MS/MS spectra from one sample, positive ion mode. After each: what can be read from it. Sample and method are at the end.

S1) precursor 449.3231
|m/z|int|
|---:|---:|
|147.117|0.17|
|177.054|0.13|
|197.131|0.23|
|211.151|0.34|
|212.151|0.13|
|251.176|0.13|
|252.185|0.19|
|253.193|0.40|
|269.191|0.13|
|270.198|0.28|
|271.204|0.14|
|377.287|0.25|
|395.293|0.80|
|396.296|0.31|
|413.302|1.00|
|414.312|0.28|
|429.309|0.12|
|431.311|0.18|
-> The ion is C27H45O5+. Class: Steroids and steroid derivatives. RT 250 s.
Peaks:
147.117 C11H15+
177.054 C10H9O3+
197.131 C15H17+
270.198 C19H26O+•
271.204 C19H27O+
395.293 C27H39O2+ loss of 3 H2O
413.302 C27H41O3+ loss of 2 H2O
414.312 C27H42O3+•
431.311 C27H43O4+ loss of H2O
Possible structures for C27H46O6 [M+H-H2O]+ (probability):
CC(CCCC(C)C1C(O)CC2C3C(O)CC4CC(O)CCC4(C)C3CC(O)C21C)C(=O)O 0.10
none of these 0.90

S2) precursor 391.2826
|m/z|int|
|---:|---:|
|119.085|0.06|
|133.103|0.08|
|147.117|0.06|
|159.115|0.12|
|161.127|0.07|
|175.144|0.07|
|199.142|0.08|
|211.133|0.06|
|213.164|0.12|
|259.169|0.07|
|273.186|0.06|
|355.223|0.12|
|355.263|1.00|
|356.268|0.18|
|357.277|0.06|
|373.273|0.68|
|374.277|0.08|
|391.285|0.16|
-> The ion is C24H39O4+. Class: Steroids and steroid derivatives. RT 321 s.
Peaks:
119.085 C9H11+
147.117 C11H15+
159.115 C12H15+
259.169 C17H23O2+
355.263 C24H35O2+ loss of 2 H2O
373.273 C24H37O3+ loss of H2O
391.285 precursor

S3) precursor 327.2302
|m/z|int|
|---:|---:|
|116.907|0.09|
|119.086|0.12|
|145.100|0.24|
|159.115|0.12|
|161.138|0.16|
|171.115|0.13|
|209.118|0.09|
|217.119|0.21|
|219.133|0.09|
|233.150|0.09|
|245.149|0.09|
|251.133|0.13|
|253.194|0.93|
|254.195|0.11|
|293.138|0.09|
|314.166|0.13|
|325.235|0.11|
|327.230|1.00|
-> The ion is C22H31O2+. RT 281 s.
Peaks:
145.100 C11H13+
159.115 C12H15+
171.115 C13H15+
253.194 C19H25+ loss of C3H6O2
327.230 precursor
Possible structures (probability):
Testosterone propionate, CCC(=O)OC1CCC2C3CCC4=CC(=O)CCC4(C)C3CCC12C as [M+H-H2O]+ 0.25
CC=CC12CCC(OC)=CC1=CCC1C3CCC(=O)C3(C)CCC12 as [M+H]+ 0.08
none of these 0.67

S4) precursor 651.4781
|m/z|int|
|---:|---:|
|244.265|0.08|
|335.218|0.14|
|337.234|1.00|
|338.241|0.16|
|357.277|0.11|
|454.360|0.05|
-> Likely formula C18H34O4 ([2M+Na]+, ion C36H68NaO8+). This ion alone may not settle the call. RT 351 s.

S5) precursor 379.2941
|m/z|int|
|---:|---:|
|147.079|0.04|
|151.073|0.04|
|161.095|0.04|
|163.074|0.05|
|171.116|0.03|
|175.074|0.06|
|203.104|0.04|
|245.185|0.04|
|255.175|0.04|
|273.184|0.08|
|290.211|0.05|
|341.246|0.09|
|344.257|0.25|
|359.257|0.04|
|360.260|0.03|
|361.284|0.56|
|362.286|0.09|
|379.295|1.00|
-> Ion formula probably C22H39N2O3+. RT 285 s.
Peaks:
161.095 C11H13O+
163.074 C10H11O2+
171.116 C13H15+
175.074 C11H11O2+
203.104 C13H15O2+
245.185 C12H25N2O3+
290.211 C18H28NO2+ loss of C4H11NO
344.257 C22H34NO2+ loss of H2O + NH3
361.284 C22H37N2O2+ loss of H2O
379.295 precursor

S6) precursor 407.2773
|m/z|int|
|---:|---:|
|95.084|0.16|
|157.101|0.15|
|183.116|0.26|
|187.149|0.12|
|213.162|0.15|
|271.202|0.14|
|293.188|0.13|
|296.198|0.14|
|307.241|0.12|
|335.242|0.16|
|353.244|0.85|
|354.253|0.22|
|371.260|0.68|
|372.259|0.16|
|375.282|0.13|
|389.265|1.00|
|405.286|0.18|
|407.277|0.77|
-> Likely formula C24H38O5 ([M+H]+, ion C24H39O5+). Class: Steroids and steroid derivatives. RT 293 s.
Peaks:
95.084 C7H11+
157.101 C12H13+
183.116 C14H15+
213.162 C16H21+
293.188 C21H25O+
296.198 C17H28O4+•
307.241 C23H31+
353.244 C24H33O2+ loss of 3 H2O
354.253 C24H34O2+•
389.265 C24H37O4+ loss of H2O
407.277 precursor
Possible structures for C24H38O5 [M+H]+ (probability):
3-alpha-7-beta-12-keto, CC(CCC(=O)O)C1CCC2C3C(O)CC4CC(O)CCC4(C)C3CC(=O)C12C 0.30
3alpha,6beta,7beta-Trihydroxy-5beta-chol-22-en-24-oic Acid, CC(C=CC(=O)O)C1CCC2C3C(O)C(O)C4CC(O)CCC4(C)C3CCC12C 0.06
3alpha,12beta-Dihydroxy-11-oxo-5beta-cholan-24-oic Acid, CC(CCC(=O)O)C1CCC2C3CCC4CC(O)CCC4(C)C3C(=O)C(O)C12C 0.05
CC1CC(=O)C(C)(CCC(=O)O)C2CCC3(C)C(C(C)CCC(=O)O)CCC3C12 0.03
none of these 0.56

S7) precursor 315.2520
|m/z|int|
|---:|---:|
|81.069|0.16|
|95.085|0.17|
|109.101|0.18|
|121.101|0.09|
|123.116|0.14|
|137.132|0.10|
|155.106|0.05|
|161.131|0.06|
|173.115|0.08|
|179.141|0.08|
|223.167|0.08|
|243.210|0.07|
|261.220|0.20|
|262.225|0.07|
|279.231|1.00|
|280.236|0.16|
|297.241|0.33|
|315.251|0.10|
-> Level 3: related to FA 18:2;O, with +H2O (+18.0106 Da). (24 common, 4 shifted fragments) That gives C18H35O4+. The scaffold is a hypothesis. RT 350 s.
Peaks:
81.069 C6H9+
95.085 C7H11+
109.101 C8H13+
121.101 C9H13+
123.116 C9H15+
137.132 C10H17+
161.131 C12H17+
243.210 C18H27+ loss of H8O4
261.220 C18H29O+ loss of 3 H2O
279.231 C18H31O2+ loss of 2 H2O
297.241 C18H33O3+ loss of H2O
315.251 precursor

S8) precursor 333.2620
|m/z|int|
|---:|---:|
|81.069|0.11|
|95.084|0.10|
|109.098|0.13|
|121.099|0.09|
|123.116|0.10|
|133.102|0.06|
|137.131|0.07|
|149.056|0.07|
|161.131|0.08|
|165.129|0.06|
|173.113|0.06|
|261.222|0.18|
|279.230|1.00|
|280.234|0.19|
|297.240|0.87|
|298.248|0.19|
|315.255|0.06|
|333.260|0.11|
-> Likely formula C18H36O5 ([M+H]+, ion C18H37O5+). Class: Fatty Acyls. RT 268 s.
Peaks:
81.069 C6H9+
95.084 C7H11+
123.116 C9H15+
137.131 C10H17+
161.131 C12H17+
279.230 C18H31O2+ loss of 3 H2O
297.240 C18H33O3+ loss of 2 H2O
333.260 precursor

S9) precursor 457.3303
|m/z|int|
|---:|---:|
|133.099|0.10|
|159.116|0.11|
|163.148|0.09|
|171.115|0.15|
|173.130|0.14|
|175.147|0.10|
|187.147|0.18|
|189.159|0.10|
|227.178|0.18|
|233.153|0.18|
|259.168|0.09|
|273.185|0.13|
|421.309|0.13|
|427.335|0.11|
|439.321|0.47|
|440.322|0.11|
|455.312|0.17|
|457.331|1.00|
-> The ion is C29H45O4+. RT 353 s.
Peaks:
159.116 C12H15+
163.148 C12H19+
171.115 C13H15+
175.147 C13H19+
187.147 C14H19+
227.178 C17H23+
233.153 C15H21O2+
259.168 C17H23O2+
273.185 C18H25O2+
421.309 C29H41O2+ loss of 2 H2O
439.321 C29H43O3+ loss of H2O
457.331 precursor

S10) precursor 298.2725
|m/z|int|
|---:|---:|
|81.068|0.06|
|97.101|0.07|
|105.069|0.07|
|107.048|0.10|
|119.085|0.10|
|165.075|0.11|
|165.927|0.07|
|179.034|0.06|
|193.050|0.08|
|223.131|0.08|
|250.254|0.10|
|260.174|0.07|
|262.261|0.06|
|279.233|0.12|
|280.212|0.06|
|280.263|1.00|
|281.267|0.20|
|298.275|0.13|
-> The ion is C18H36NO2+. RT 370 s.
Peaks:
81.068 C6H9+
97.101 C7H13+
105.069 C8H9+
107.048 C7H7O+
119.085 C9H11+
280.263 C18H34NO+ loss of H2O
298.275 precursor

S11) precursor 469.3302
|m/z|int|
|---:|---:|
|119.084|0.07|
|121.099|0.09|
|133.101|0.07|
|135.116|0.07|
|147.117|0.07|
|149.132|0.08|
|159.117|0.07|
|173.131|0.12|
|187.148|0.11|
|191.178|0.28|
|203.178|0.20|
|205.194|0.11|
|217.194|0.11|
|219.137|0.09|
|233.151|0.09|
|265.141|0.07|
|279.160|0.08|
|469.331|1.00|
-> The ion is C30H45O4+. Class: Prenol lipids. RT 358 s.
Peaks:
119.084 C9H11+
133.101 C10H13+
135.116 C10H15+
147.117 C11H15+
149.132 C11H17+
159.117 C12H15+
173.131 C13H17+
187.148 C14H19+
191.178 C14H23+
203.178 C15H23+
205.194 C15H25+
217.194 C16H25+
219.137 C14H19O2+
233.151 C15H21O2+
265.141 C15H21O4+
279.160 C16H23O4+
469.331 precursor

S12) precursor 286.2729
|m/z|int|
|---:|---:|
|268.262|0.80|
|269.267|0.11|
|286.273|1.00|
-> Likely formula C17H35NO2 ([M+H]+, ion C17H36NO2+). RT 360 s.
Peaks:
268.262 C17H34NO+ loss of H2O
286.273 precursor

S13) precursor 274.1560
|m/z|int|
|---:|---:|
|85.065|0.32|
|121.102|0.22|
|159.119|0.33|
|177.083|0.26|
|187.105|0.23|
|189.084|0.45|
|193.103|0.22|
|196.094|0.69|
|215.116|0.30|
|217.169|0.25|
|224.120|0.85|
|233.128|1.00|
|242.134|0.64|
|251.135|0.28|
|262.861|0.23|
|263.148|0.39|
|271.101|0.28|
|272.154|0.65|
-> No confident match or formula. RT 297 s.

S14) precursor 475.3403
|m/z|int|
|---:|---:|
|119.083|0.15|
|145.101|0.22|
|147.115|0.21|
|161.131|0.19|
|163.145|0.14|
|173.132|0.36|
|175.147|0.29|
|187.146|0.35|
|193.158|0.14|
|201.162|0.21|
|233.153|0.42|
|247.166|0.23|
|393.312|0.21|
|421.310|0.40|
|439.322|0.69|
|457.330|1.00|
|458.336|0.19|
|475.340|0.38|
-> Likely formula C29H46O5 ([M+H]+, ion C29H47O5+). RT 320 s.
Peaks:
145.101 C11H13+
147.115 C11H15+
173.132 C13H17+
175.147 C13H19+
187.146 C14H19+
193.158 C13H21O+
201.162 C15H21+
233.153 C15H21O2+
393.312 C28H41O+ loss of CH6O4
421.310 C29H41O2+ loss of 3 H2O
457.330 C29H45O4+ loss of H2O
475.340 precursor

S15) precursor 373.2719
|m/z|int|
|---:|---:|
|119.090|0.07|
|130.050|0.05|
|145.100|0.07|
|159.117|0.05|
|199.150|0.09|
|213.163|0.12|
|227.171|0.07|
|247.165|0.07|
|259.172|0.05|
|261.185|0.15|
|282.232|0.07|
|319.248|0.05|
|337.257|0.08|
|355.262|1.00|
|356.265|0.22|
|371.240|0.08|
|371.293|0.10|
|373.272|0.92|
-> The ion is C24H37O3+. Class: Steroids and steroid derivatives. RT 370 s.
Peaks:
145.100 C11H13+
159.117 C12H15+
213.163 C16H21+
261.185 C17H25O2+
355.262 C24H35O2+ loss of H2O
373.272 precursor

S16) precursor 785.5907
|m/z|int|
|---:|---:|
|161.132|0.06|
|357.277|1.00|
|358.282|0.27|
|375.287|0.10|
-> The ion is C48H81O8+. Class: Steroids and steroid derivatives. RT 334 s.
Peaks:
161.132 C12H17+
357.277 C24H37O2+
375.287 C24H39O3+
Possible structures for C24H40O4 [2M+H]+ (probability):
ChenoDeoxyCholic acid, CC(CCC(=O)O)C1CCC2C3C(O)CC4CC(O)CCC4(C)C3CCC12C 0.30
Hyodeoxycholic acid, CC(CCC(=O)O)C1CCC2C3CC(O)C4CC(O)CCC4(C)C3CCC12C 0.06
none of these 0.64

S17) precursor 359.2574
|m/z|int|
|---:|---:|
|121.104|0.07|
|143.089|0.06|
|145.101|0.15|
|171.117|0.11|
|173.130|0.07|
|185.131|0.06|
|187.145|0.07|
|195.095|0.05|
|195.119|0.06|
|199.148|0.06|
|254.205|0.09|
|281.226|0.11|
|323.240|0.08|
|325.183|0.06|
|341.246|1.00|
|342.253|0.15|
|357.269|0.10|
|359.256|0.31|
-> The ion is C23H35O3+. RT 290 s.
Peaks:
145.101 C11H13+
171.117 C13H15+
185.131 C14H17+
199.148 C15H19+
281.226 C21H29+ loss of C2H6O3
341.246 C23H33O2+ loss of H2O
342.253 C23H34O2+•
359.256 precursor

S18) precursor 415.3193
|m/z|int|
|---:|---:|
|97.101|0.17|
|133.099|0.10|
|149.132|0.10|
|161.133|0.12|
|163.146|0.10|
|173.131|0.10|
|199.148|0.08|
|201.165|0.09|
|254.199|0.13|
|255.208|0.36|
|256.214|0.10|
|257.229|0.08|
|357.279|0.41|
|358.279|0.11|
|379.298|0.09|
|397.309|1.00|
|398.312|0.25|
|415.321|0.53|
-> The ion is C27H43O3+. Class: Steroids and steroid derivatives. RT 334 s.
Peaks:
97.101 C7H13+
149.132 C11H17+
161.133 C12H17+
163.146 C12H19+
173.131 C13H17+
199.148 C15H19+
255.208 C19H27+
357.279 C24H37O2+ loss of C3H6O
379.298 C27H39O+ loss of 2 H2O
397.309 C27H41O2+ loss of H2O
415.321 precursor

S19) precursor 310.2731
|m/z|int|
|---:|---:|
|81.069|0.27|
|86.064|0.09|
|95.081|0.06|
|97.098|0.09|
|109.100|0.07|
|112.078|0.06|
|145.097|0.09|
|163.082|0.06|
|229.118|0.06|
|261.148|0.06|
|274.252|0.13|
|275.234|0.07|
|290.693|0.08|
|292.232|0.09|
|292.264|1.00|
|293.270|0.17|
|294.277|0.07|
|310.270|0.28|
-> The ion is C19H36NO2+. RT 376 s.
Peaks:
81.069 C6H9+
109.100 C8H13+
274.252 C19H32N+ loss of 2 H2O
275.234 C19H31O+ loss of H2O + NH3
292.264 C19H34NO+ loss of H2O
310.270 precursor

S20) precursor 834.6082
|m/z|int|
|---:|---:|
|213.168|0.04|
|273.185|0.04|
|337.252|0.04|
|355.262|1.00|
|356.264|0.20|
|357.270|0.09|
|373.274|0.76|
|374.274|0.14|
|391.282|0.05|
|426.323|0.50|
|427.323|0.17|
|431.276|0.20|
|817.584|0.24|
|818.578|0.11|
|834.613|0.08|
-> The ion is C48H84NO10+. Class: Steroids and steroid derivatives. RT 321 s.
Peaks:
273.185 C18H25O2+
337.252 C24H33O+
355.262 C24H35O2+
373.274 C24H37O3+
391.282 C24H39O4+
427.323 C31H41N+•
431.276 C26H39O5+
817.584 C48H81O10+ loss of NH3
818.578 C47H80NO10+ loss of CH4
834.613 precursor

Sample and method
Organism or sample type: Mus musculus
MS platform: maXis
Material: feces
Project: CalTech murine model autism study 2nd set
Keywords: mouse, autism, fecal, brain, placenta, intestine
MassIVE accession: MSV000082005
